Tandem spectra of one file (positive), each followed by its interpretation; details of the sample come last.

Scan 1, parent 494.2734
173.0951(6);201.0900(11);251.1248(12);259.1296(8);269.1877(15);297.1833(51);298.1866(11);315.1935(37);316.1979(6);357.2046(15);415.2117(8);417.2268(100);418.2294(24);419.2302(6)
Likely formula C26H36O8 ([M+NH4]+, ion C26H40NO8+). Likely class: Prenol lipids. (p = 0.98). Retention time: 164 s.

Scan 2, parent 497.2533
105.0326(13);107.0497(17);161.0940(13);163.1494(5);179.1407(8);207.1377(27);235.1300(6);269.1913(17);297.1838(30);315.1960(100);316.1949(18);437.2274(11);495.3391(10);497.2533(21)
The ion is C29H37O7+. (p = 0.99). Retention time: 205 s.

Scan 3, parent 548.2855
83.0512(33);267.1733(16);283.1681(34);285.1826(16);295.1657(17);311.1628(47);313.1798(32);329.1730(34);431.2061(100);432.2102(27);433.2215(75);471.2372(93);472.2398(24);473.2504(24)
Likely formula C29H38O9 ([M+NH4]+, ion C29H42NO9+). (p = 0.94). Retention time: 212 s.
Ranked candidates for C29H38O9 [M+NH4]+: CC=C(C)C(=O)OC1C(OC(C)=O)C(C)=CC23OC2(CC(C)C3=O)C(=O)C(C)C(OC(C)=O)C2C1C2(C)C: 14%; none of these: 86%

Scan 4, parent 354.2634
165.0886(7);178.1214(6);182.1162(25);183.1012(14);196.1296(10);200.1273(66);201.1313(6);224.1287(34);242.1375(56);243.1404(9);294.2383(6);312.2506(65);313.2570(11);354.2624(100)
The ion is C20H36NO4+. (p = 1.00). Retention time: 202 s.

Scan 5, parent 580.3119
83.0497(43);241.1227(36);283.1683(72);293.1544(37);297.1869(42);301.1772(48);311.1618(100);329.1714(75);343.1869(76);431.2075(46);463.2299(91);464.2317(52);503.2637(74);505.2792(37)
The ion is C30H46NO10+. (p = 1.00). Retention time: 197 s.

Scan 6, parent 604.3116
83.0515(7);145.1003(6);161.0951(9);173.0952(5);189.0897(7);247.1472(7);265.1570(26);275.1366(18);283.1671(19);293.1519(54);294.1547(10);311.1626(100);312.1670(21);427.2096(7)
Likely formula C32H42O10 ([M+NH4]+, ion C32H46NO10+). Likely class: Prenol lipids. (p = 0.98). Retention time: 213 s.

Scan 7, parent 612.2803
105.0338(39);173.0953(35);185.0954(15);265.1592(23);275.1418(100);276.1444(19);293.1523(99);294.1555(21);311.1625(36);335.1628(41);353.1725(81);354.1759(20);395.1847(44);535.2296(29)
Likely formula C33H38O10 ([M+NH4]+, ion C33H42NO10+). (p = 0.96). Retention time: 134 s.

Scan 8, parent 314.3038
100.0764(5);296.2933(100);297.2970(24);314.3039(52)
Likely formula C19H39NO2 ([M+H]+, ion C19H40NO2+). (p = 0.90). Retention time: 208 s.

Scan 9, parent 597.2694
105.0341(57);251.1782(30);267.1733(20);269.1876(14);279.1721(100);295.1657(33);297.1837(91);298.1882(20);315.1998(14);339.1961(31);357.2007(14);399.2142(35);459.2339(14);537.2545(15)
The ion is C33H41O10+. Likely class: Prenol lipids. (p = 0.98). Retention time: 182 s.

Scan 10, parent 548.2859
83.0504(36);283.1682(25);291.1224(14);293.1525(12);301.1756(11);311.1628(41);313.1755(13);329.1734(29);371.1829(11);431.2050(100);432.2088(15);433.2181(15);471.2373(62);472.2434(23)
Likely formula C29H38O9 ([M+NH4]+, ion C29H42NO9+). (p = 0.96). Retention time: 186 s.
Ranked candidates for C29H38O9 [M+NH4]+: CC=C(C)C(=O)OC1C(OC(C)=O)C(C)=CC23OC2(CC(C)C3=O)C(=O)C(C)C(OC(C)=O)C2C1C2(C)C: 14%; none of these: 86%

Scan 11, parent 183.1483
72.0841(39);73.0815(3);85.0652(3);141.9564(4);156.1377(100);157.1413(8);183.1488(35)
Likely formula C10H18N2O ([M+H]+, ion C10H19N2O+). (p = 0.99). Retention time: 145 s.
Ranked candidates: N-(1-cyano-2-methylpropyl)-3-methylbutanamide, CC(C)CC(=O)NC(C#N)C(C)C as [M+H]+: 8%; Valrocemide, CCCC(CCC)C(=O)NCC(N)=O as [M+H-H2O]+: 4%; N-(1-cyano-2-methylpropyl)-2,2-dimethylpropanamide, CC(C)C(C#N)NC(=O)C(C)(C)C as [M+H]+: 4%; none of these: 84%

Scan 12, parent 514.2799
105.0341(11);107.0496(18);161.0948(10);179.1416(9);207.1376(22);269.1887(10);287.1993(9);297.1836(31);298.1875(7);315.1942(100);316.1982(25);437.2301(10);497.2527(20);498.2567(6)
Likely formula C29H36O7 ([M+NH4]+, ion C29H40NO7+). (p = 1.00). Retention time: 203 s.

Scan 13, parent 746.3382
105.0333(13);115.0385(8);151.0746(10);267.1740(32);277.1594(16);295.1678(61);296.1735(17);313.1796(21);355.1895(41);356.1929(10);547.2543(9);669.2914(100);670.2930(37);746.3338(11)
Likely formula C38H48O14 ([M+NH4]+, ion C38H52NO14+). (p = 0.95). Retention time: 216 s.

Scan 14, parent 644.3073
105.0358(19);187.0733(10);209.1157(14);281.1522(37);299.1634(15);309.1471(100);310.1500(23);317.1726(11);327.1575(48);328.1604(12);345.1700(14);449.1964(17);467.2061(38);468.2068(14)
Likely formula C34H42O11 ([M+NH4]+, ion C34H46NO11+). (p = 0.98). Retention time: 211 s.

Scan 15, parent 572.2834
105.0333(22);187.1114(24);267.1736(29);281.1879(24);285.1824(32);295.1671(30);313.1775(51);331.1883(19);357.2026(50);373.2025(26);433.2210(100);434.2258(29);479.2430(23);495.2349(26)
Likely formula C31H38O9 ([M+NH4]+, ion C31H42NO9+). (p = 0.94). Retention time: 202 s.

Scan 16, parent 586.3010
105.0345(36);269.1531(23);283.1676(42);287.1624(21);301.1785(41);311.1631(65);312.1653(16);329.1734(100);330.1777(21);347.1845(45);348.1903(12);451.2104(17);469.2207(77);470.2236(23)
Likely formula C32H40O9 ([M+NH4]+, ion C32H44NO9+). (p = 0.99). Retention time: 200 s.

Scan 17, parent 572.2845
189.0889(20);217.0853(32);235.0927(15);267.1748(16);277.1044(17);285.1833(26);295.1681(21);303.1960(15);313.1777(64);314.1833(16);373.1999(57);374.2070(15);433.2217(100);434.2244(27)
Likely formula C31H38O9 ([M+NH4]+, ion C31H42NO9+). (p = 0.98). Retention time: 142 s.

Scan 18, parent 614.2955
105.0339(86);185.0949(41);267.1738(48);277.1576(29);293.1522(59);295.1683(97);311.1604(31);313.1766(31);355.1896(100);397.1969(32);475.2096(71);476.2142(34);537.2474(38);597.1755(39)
Likely formula C33H40O10 ([M+NH4]+, ion C33H44NO10+). (p = 0.98). Retention time: 162 s.

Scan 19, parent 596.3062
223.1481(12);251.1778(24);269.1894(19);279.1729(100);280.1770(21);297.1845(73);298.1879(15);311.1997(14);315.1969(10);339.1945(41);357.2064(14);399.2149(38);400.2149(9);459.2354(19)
Likely formula C30H42O11 ([M+NH4]+, ion C30H46NO11+). (p = 0.99). Retention time: 195 s.

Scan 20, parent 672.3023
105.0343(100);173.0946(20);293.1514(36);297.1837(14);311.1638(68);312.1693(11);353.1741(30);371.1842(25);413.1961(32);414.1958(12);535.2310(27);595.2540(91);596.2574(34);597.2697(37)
Likely formula C35H42O12 ([M+NH4]+, ion C35H46NO12+). (p = 0.96). Retention time: 189 s.

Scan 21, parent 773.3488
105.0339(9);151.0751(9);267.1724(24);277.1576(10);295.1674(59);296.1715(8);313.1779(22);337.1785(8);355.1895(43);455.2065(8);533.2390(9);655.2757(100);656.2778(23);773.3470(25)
The ion is C39H53N2O14+. Another ion of the same compound would help confirm this. (p = 0.97). Retention time: 168 s.

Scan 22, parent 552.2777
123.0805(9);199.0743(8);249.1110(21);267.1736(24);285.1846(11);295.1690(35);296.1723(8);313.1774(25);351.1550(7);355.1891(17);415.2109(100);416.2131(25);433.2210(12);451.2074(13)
Likely formula C28H38O10 ([M+NH4]+, ion C28H42NO10+). (p = 0.99). Retention time: 144 s.
Ranked candidates for C28H38O10 [M+NH4]+: C=C1C(OC(C)=O)CC(=O)C(C)(C)C=CC(C)C(=O)C2(OC(C)=O)CC(C)C(OC(C)=O)C2C1OC(C)=O: 9%; CC(=O)OC1C(=O)C(C)=CC23OC2(CC(C)C3OC(C)=O)C(OC(C)=O)C(C)C(OC(C)=O)C2C1C2(C)C: 8%; none of these: 83%

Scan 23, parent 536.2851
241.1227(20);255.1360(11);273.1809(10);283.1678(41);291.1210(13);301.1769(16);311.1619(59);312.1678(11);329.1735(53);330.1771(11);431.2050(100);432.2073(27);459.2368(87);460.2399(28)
Likely formula C28H38O9 ([M+NH4]+, ion C28H42NO9+). (p = 0.99). Retention time: 213 s.

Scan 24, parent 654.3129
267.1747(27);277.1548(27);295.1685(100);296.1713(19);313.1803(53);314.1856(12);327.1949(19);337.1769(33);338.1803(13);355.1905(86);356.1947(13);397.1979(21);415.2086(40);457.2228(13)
The ion is C32H48NO13+. (p = 1.00). Retention time: 188 s.

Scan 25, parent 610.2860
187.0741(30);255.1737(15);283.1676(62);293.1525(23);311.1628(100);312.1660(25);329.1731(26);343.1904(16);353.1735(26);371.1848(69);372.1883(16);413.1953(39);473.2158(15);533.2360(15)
Likely formula C30H40O12 ([M+NH4]+, ion C30H44NO12+). Likely class: Prenol lipids. (p = 1.00). Retention time: 138 s.
Ranked candidates for C30H40O12 [M+NH4]+: C=C1C(OC(C)=O)C(OC(C)=O)C(=O)C(C)(C)C=CC(C)C(=O)C2(OC(C)=O)CC(C)C(OC(C)=O)C2C1OC(C)=O: 5%; Esulatin B, C=C1C(OC(C)=O)CC(=O)C(C)(C)C=CC(C)C(=O)C2(OC(C)=O)CC(C)(OC(C)=O)C(OC(C)=O)C2C1OC(C)=O: 5%; none of these: 90%

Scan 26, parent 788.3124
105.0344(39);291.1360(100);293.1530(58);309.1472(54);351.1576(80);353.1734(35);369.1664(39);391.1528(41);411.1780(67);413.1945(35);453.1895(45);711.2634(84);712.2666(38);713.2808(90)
The ion is C39H50NO16+. (p = 0.98). Retention time: 151 s.

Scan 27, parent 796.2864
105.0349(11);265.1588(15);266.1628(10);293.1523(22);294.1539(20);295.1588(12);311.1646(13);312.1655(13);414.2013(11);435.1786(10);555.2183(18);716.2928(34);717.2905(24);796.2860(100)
Not annotated. Retention time: 176 s.

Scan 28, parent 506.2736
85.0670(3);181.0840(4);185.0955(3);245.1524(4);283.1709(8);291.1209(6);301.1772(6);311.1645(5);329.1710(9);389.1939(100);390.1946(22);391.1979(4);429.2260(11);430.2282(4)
Likely formula C27H36O8 ([M+NH4]+, ion C27H40NO8+). (p = 0.94). Retention time: 173 s.

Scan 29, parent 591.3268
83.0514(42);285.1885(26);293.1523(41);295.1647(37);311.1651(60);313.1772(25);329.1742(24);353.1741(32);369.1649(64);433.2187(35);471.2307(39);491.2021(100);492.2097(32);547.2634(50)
Unassigned. Retention time: 199 s.

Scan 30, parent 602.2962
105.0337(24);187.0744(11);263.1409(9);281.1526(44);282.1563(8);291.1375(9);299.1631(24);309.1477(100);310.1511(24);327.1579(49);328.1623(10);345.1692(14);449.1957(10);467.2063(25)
Likely formula C32H40O10 ([M+NH4]+, ion C32H44NO10+). (p = 0.99). Retention time: 139 s.

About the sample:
Source: Euphorbia segetalis
Acquired on: Maxis II q-TOF
Preparation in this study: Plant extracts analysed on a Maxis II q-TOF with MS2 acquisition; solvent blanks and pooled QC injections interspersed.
Run details: material: stem
Study: Various plant parts
MassIVE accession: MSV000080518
